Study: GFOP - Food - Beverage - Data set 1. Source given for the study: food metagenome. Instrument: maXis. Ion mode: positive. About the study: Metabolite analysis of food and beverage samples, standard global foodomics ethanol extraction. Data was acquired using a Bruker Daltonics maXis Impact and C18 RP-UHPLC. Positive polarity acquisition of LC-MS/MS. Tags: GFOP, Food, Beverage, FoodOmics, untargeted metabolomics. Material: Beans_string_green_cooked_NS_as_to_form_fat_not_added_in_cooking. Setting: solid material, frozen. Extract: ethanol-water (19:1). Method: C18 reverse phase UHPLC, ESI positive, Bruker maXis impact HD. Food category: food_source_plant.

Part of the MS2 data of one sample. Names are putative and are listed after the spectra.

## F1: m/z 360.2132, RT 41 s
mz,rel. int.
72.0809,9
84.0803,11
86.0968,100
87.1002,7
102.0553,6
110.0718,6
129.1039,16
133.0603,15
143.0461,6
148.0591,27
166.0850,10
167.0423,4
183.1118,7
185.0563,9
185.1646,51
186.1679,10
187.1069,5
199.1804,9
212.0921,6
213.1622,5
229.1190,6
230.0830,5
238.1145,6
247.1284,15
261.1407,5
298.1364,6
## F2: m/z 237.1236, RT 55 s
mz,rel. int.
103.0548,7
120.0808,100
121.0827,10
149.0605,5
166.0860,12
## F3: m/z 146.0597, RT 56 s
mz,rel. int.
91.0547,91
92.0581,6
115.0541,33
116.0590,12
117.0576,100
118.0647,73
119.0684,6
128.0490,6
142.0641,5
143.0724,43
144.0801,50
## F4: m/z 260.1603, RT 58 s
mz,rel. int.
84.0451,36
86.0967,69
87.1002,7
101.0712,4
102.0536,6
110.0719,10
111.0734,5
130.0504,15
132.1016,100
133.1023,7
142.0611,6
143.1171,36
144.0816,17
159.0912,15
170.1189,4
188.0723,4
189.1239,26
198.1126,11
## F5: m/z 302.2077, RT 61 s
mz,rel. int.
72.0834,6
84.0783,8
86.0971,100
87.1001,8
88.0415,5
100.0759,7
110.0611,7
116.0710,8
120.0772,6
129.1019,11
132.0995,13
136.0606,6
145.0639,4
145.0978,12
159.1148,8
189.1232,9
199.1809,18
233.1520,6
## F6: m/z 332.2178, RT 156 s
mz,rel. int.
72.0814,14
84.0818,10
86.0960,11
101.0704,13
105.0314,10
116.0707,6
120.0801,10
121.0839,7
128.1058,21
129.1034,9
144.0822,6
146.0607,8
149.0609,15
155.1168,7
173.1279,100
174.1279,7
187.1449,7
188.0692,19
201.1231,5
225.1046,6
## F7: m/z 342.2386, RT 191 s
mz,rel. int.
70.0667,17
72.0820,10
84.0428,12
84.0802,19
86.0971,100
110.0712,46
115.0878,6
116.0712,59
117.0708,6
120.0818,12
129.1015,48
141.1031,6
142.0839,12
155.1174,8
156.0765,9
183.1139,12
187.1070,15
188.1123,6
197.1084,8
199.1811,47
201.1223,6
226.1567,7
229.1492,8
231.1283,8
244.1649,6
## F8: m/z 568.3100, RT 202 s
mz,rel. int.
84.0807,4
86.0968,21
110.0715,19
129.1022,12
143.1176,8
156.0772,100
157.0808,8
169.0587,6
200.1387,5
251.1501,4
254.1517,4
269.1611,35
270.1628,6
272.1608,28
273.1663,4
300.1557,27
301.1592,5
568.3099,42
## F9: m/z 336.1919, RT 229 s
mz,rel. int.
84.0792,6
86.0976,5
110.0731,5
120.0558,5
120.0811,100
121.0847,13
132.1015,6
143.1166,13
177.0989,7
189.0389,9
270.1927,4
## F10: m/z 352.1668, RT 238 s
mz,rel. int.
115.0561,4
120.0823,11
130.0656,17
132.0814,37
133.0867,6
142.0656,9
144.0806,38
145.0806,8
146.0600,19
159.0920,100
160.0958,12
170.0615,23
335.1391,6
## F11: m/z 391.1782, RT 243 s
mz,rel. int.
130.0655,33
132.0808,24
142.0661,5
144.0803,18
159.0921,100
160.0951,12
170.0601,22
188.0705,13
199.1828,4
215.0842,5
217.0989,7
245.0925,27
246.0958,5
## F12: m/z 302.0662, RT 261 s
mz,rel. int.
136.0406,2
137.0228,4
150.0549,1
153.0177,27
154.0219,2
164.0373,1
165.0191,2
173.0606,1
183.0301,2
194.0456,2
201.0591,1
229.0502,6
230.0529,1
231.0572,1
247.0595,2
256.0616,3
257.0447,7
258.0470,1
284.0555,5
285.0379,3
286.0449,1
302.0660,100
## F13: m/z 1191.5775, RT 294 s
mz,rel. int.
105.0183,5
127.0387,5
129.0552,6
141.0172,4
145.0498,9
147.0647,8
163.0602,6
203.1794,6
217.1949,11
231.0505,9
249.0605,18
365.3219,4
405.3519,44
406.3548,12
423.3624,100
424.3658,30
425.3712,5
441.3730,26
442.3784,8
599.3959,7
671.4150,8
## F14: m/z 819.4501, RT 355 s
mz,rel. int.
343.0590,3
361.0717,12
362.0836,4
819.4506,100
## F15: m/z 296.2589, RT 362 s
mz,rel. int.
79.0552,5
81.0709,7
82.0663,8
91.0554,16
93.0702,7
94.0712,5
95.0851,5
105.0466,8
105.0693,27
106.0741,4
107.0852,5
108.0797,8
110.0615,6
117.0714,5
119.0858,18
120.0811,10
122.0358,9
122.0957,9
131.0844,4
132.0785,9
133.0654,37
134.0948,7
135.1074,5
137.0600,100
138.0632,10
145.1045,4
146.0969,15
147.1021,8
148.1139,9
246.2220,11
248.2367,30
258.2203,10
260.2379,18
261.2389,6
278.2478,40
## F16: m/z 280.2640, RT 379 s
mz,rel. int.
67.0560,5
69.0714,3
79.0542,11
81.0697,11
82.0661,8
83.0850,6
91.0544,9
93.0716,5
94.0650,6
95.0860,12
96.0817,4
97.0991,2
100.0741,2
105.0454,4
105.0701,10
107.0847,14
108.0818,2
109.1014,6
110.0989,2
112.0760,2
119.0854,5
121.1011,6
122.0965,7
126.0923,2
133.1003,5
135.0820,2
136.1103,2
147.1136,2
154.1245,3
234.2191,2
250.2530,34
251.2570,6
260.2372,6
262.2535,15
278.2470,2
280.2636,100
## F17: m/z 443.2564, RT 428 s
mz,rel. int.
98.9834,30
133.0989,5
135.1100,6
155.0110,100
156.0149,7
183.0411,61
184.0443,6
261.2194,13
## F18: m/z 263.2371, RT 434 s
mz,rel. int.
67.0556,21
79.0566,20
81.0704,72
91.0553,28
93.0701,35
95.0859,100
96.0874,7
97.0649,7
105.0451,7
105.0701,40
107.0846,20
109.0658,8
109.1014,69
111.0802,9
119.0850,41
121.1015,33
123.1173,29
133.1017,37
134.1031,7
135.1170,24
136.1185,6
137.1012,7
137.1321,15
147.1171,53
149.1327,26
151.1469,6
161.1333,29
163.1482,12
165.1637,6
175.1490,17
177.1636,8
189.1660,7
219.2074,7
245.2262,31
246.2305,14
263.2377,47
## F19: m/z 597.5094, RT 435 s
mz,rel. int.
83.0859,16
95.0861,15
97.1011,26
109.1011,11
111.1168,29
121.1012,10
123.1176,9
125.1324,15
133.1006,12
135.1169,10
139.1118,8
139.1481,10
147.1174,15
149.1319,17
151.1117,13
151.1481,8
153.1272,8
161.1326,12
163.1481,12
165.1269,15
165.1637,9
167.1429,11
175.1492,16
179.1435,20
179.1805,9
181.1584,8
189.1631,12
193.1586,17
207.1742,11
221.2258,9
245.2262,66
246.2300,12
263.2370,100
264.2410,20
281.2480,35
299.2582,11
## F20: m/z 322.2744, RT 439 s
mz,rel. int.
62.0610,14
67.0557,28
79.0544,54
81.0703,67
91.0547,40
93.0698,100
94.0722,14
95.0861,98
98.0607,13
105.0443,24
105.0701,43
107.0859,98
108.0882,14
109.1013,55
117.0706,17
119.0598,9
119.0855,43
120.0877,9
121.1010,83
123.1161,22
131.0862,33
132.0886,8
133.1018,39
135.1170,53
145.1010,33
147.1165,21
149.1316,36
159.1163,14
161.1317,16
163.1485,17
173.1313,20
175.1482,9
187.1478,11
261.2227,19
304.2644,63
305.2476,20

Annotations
F1 (360.2132): C16H30N3O6+; most likely C16H29N3O6 as [M+H]+. No structure assigned.
Peaks:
  247.1284 C10H19N2O5+
  229.1190 C10H17N2O4+
  212.0921 C10H14NO4+
  199.1804 C11H23N2O+
  185.1646 C10H21N2O+
  185.0563 C7H9N2O4+
  143.0461 C5H7N2O3+
  133.0603 C4H9N2O3+
  110.0718 C5H8N3+
  102.0553 C4H8NO2+
  86.0968 C5H12N+
  84.0803 C5H10N+
  72.0809 C4H10N+
F2 (237.1236): C12H17N2O3+; most likely C12H16N2O3 as [M+H]+. No structure assigned. Confidence 0.97.
Peaks:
  166.0860 C9H12NO2+ (loss of C3H5NO)
  149.0605 C9H9O2+ (loss of C3H8N2O)
  120.0808 C8H10N+
  103.0548 C8H7+
Possible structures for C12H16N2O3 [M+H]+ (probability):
  2-(ethylcarbamoylamino)-3-phenylpropanoic acid, CCNC(=O)NC(Cc1ccccc1)C(=O)O 0.14
  Ala-phe, CC(N)C(=O)NC(Cc1ccccc1)C(=O)O 0.11
  beta-Ala-Phe, NCCC(=O)NC(Cc1ccccc1)C(=O)O 0.05
  other 0.70
F3 (146.0597): Composition C9H8NO+; not identified further.
Peaks:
  128.0490 C9H6N+ (loss of H2O)
  118.0647 C8H8N+ (loss of CO)
  117.0576 C8H7N+•
  91.0547 C7H7+ (loss of C2HNO)
F4 (260.1603): C11H22N3O4+; most likely C11H21N3O4 as [M+H]+. No structure assigned.
Peaks:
  198.1126 C10H16NO3+ (loss of CH6N2O)
  189.1239 C8H17N2O3+ (loss of C3H5NO)
  159.0912 C10H11N2+
  144.0816 C10H10N+
  143.1171 C7H15N2O+
  142.0611 C5H8N3O2+
  132.1016 C6H14NO2+
  130.0504 C5H8NO3+
  110.0719 C5H8N3+
  101.0712 C4H9N2O+
  86.0967 C5H12N+
  84.0451 C4H6NO+
Possible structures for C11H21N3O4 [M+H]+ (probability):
  Ala-Gly-Ile, CCC(C)C(NC(=O)CNC(=O)C(C)N)C(=O)O 0.11
  Ala-Gly-Leu, CC(C)CC(NC(=O)CNC(=O)C(C)N)C(=O)O 0.03
  other 0.86
F5 (302.2077): C14H28N3O4+; most likely C14H27N3O4 as [M+H]+. No structure assigned.
Peaks:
  199.1809 C11H23N2O+
  189.1232 C8H17N2O3+
  145.0978 C6H13N2O2+
  136.0606 C4H10NO4+
  129.1019 C6H13N2O+
  120.0772 C3H10N3O2+
  116.0710 C5H10NO2+
  110.0611 C6H8NO+
  100.0759 C5H10NO+
  86.0971 C5H12N+
F6 (332.2178): C15H30N3O5+; most likely C15H29N3O5 as [M+H]+. No structure assigned. Confidence 0.95.
Peaks:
  201.1231 C9H17N2O3+
  187.1449 C9H19N2O2+
  174.1279 C12H16N+
  173.1279 C8H17N2O2+
  149.0609 C9H9O2+
  146.0607 C9H8NO+
  120.0801 C8H10N+
  116.0707 C5H10NO2+
  105.0314 C5H3N3+•
  101.0704 C4H9N2O+
  86.0960 C5H12N+
  84.0818 C5H10N+
  72.0814 C4H10N+
Possible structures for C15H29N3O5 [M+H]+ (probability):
  Thr-Val-Leu, CC(C)CC(NC(=O)C(NC(=O)C(N)C(C)O)C(C)C)C(=O)O 0.13
  Thr-Val-Ile, CCC(C)C(NC(=O)C(NC(=O)C(N)C(C)O)C(C)C)C(=O)O 0.07
  other 0.80
F7 (342.2386): C17H32N3O4+; most likely C17H31N3O4 as [M+H]+. No structure assigned.
Peaks:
  244.1649 C11H22N3O3+ (loss of C6H10O)
  199.1811 C11H23N2O+
  187.1070 C8H15N2O3+
  183.1139 C9H15N2O2+
  156.0765 C6H10N3O2+
  155.1174 C8H15N2O+
  141.1031 C7H13N2O+
  129.1015 C6H13N2O+
  120.0818 C8H10N+
  117.0708 C9H9+
  116.0712 C5H10NO2+
  110.0712 C5H8N3+
  86.0971 C5H12N+
  84.0802 C5H10N+
F8 (568.3100): C25H42N7O8+; most likely C25H41N7O8 as [M+H]+. No structure assigned.
Peaks:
  568.3099 C25H42N7O8+ (precursor)
  300.1557 C13H22N3O5+
  272.1608 C12H22N3O4+
  269.1611 C12H21N4O3+
  200.1387 C9H18N3O2+
  156.0772 C6H10N3O2+
  143.1176 C7H15N2O+
  129.1022 C6H13N2O+
  110.0715 C5H8N3+
  86.0968 C5H12N+
  84.0807 C5H10N+
F9 (336.1919): C17H26N3O4+; most likely C17H25N3O4 as [M+H]+. No structure assigned.
Peaks:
  132.1015 C6H14NO2+
  120.0811 C8H10N+
  120.0558 C6H6N3+
Possible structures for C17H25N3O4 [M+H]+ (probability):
  Gly-Phe-Leu, CC(C)CC(NC(=O)C(Cc1ccccc1)NC(=O)CN)C(=O)O 0.20
  Gly-Phe-Ile, CCC(C)C(NC(=O)C(Cc1ccccc1)NC(=O)CN)C(=O)O 0.06
  Phe-Gly-Leu, CC(C)CC(NC(=O)CNC(=O)C(N)Cc1ccccc1)C(=O)O 0.03
  other 0.71
F10 (352.1668): Trp-Phe, C20H21N3O3, [M+H]+, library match (level 2). SMILES c1ccccc1CC(NC(=O)C(N)Cc1c[nH]c2ccccc12)C(=O)O.
Peaks:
  335.1391 C20H19N2O3+ (loss of NH3)
  159.0920 C10H11N2+ tryptophan immonium
  146.0600 C9H8NO+
  144.0806 C10H10N+
  142.0656 C10H8N+
  132.0814 C9H10N+ from *Cc1c[nH]c2ccccc12
  130.0656 C9H8N+ indolylmethyl (quinolinium)
F11 (391.1782): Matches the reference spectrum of H-trp-trp-oh. Formula C22H22N4O3, ion [M+H]+, structure NC(Cc1c[nH]c2ccccc12)C(=O)NC(Cc1c[nH]c2ccccc12)C(=O)O.
Peaks:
  245.0925 C13H13N2O3+
  188.0705 C11H10NO2+ from *C(Cc1c[nH]c2ccccc12)C(=O)O
  170.0601 C11H8NO+
  159.0921 C10H11N2+ tryptophan immonium
  144.0803 C10H10N+
  142.0661 C10H8N+
  132.0808 C9H10N+ from *Cc1c[nH]c2ccccc12
  130.0655 C9H8N+ indolylmethyl (quinolinium)
F12 (302.0662): C15H12NO6+; most likely C15H11NO6 as [M+H]+. No structure assigned.
Peaks:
  302.0660 C15H12NO6+ (precursor)
  284.0555 C15H10NO5+ (loss of H2O)
  257.0447 C14H9O5+ (loss of CH3NO)
  256.0616 C14H10NO4+ (loss of CH2O2)
  247.0595 C13H11O5+ (loss of C2HNO)
  229.0502 C13H9O4+ (loss of C2H3NO2)
  194.0456 C9H8NO4+
  173.0606 C11H9O2+
  165.0191 C8H5O4+
  153.0177 C7H5O4+
  150.0549 C8H8NO2+
  137.0228 C7H5O3+
Possible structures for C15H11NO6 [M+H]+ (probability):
  3-amino-2-(3,4-dihydroxyphenyl)-5,7-dihydroxychromen-4-one, Nc1c(-c2ccc(O)c(O)c2)oc2cc(O)cc(O)c2c1=O 0.30
  2-(3-amino-4-hydroxyphenyl)-3,5,7-trihydroxychromen-4-one, Nc1cc(-c2oc3cc(O)cc(O)c3c(=O)c2O)ccc1O 0.30
  other 0.40
F13 (1191.5775): Composition C57H91O26+; not identified further.
Peaks:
  441.3730 C30H49O2+
  423.3624 C30H47O+
  405.3519 C30H45+
  365.3219 C27H41+
  249.0605 C9H13O8+
  231.0505 C9H11O7+
  217.1949 C16H25+
  203.1794 C15H23+
  163.0602 C6H11O5+
  147.0647 C6H11O4+
  145.0498 C6H9O4+
  129.0552 C6H9O3+
  127.0387 C6H7O3+
  105.0183 C3H5O4+
F14 (819.4501): C42H68NaO14+; most likely C42H68O14 as [M+Na]+. No structure assigned. Confidence 0.98.
Peaks:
  819.4506 C42H68NaO14+ (precursor)
  361.0717 C21H13O6+
Possible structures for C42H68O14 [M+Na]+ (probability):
  Soyasaponin III, CC1(C)CC(O)C2(C)CCC3(C)C(=CCC4C5(C)CCC(OC6OC(C(=O)O)C(O)C(O)C6OC6OC(CO)C(O)C(O)C6O)C(C)(CO)C5CCC43C)C2C1 0.44
  CC1(C)CC2C3=CCC4C5(C)CCC(OC6OC(C(=O)O)C(O)C(O)C6OC6OC(CO)C(O)C(O)C6O)C(C)(CO)C5CCC4(C)C3(C)CCC2(C)CC1O 0.06
  CC1(C)CCC2(C(=O)O)CCC3(C)C(CCC4C5(C)CCCC(C)(OC6OC(C(=O)O)C(O)C(O)C6OC6OC(CO)C(O)C(O)C6O)C5CCC43C)C2(C)C1 0.05
  other 0.45
F15 (296.2589): Composition C18H34NO2+; not identified further. Confidence 0.99.
Peaks:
  278.2478 C18H32NO+ (loss of H2O)
  260.2379 C18H30N+ (loss of 2 H2O)
  248.2367 C17H30N+ (loss of CH4O2)
  246.2220 C17H28N+ (loss of CH6O2)
  146.0969 C10H12N+
  137.0600 C8H9O2+
  133.0654 C9H9O+
  122.0957 C8H12N+
  120.0811 C8H10N+
  119.0858 C9H11+
  107.0852 C8H11+
  105.0693 C8H9+
  95.0851 C7H11+
  93.0702 C7H9+
  81.0709 C6H9+
  79.0552 C6H7+
F16 (280.2640): Composition C18H34NO+; not identified further. Confidence 0.98.
Peaks:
  280.2636 C18H34NO+ (precursor)
  262.2535 C18H32N+ (loss of H2O)
  250.2530 C17H32N+ (loss of CH2O)
  126.0923 C7H12NO+
  122.0965 C8H12N+
  121.1011 C9H13+
  119.0854 C9H11+
  112.0760 C6H10NO+
  109.1014 C8H13+
  108.0818 C7H10N+
  107.0847 C8H11+
  105.0701 C8H9+
  96.0817 C6H10N+
  95.0860 C7H11+
  94.0650 C6H8N+
  91.0544 C7H7+
  83.0850 C6H11+
  82.0661 C5H8N+
  81.0697 C6H9+
  79.0542 C6H7+
F17 (443.2564): Composition C23H40O6P+; not identified further. This ion alone may not settle the call. Confidence 0.95.
Peaks:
  183.0411 C5H12O5P+
  155.0110 C3H8O5P+
  98.9834 H4O4P+
F18 (263.2371): Composition C18H31O+; not identified further. Confidence 1.00.
Peaks:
  263.2377 C18H31O+ (precursor)
  245.2262 C18H29+ (loss of H2O)
  177.1636 C13H21+ (loss of C5H10O)
  175.1490 C13H19+ (loss of C5H12O)
  165.1637 C12H21+ (loss of C6H10O)
  163.1482 C12H19+
  161.1333 C12H17+
  149.1327 C11H17+
  147.1171 C11H15+
  137.1321 C10H17+
  135.1170 C10H15+
  133.1017 C10H13+
  123.1173 C9H15+
  121.1015 C9H13+
  119.0850 C9H11+
  111.0802 C7H11O+
  109.1014 C8H13+
  109.0658 C7H9O+
  105.0701 C8H9+
  97.0649 C6H9O+
  95.0859 C7H11+
  93.0701 C7H9+
  81.0704 C6H9+
F19 (597.5094): Composition C36H69O6+; not identified further. Likely class: Fatty Acyls. Confidence 0.99.
Peaks:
  299.2582 C18H35O3+
  281.2480 C18H33O2+
  263.2370 C18H31O+
  245.2262 C18H29+
  221.2258 C16H29+
  207.1742 C14H23O+
  193.1586 C13H21O+
  189.1631 C14H21+
  181.1584 C12H21O+
  179.1805 C13H23+
  179.1435 C12H19O+
  175.1492 C13H19+
  167.1429 C11H19O+
  165.1637 C12H21+
  165.1269 C11H17O+
  163.1481 C12H19+
  161.1326 C12H17+
  153.1272 C10H17O+
  151.1481 C11H19+
  151.1117 C10H15O+
  149.1319 C11H17+
  147.1174 C11H15+
  139.1481 C10H19+
  139.1118 C9H15O+
  135.1169 C10H15+
  133.1006 C10H13+
  125.1324 C9H17+
  123.1176 C9H15+
  121.1012 C9H13+
  111.1168 C8H15+
  109.1011 C8H13+
  97.1011 C7H13+
  95.0861 C7H11+
  83.0859 C6H11+
F20 (322.2744): C20H36NO2+; most likely C20H35NO2 as [M+H]+. No structure assigned. Confidence 0.95.
Peaks:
  305.2476 C20H33O2+ (loss of NH3)
  304.2644 C20H34NO+ (loss of H2O)
  175.1482 C13H19+
  163.1485 C12H19+
  159.1163 C12H15+
  147.1165 C11H15+
  145.1010 C11H13+
  135.1170 C10H15+
  133.1018 C10H13+
  131.0862 C10H11+
  123.1161 C9H15+
  121.1010 C9H13+
  119.0855 C9H11+
  117.0706 C9H9+
  109.1013 C8H13+
  107.0859 C8H11+
  105.0701 C8H9+
  98.0607 C5H8NO+
  95.0861 C7H11+
  93.0698 C7H9+
  91.0547 C7H7+
  81.0703 C6H9+
  79.0544 C6H7+
  62.0610 C2H8NO+
